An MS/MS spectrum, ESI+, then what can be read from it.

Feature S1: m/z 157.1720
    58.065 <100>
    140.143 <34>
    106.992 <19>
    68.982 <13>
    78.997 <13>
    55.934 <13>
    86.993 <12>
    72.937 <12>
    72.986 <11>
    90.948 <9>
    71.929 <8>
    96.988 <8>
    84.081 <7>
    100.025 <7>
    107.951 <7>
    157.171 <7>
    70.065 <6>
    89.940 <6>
Ion C9H21N2+, likely [M+H]+ of C9H20N2; structure open. tR 254 s.
Possible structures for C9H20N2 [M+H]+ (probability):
- 4-Amino-2,2,6,6-tetramethylpyridine, CC1(C)CC(N)CC(C)(C)N1 34%
- none of these 66%
Fragment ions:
- 157.171 C9H21N2+ (precursor)
- 140.143 C9H18N+ (NH3 lost)
- 84.081 C5H10N+ (C4H11N lost)
- 70.065 C4H8N+ (C5H13N lost)
- 58.065 C3H8N+ (C6H13N lost)

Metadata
Organism or sample type: Nocardia
Acquired on: maXis
Preparation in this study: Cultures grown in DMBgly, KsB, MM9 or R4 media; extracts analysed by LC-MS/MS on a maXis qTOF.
This injection: strain: IFM0406; medium: MM9
Title: Dataset Creation from GNPS Molcular Networking - Pseudomonas, streptomycetes, and Nocardia spp.
Keywords: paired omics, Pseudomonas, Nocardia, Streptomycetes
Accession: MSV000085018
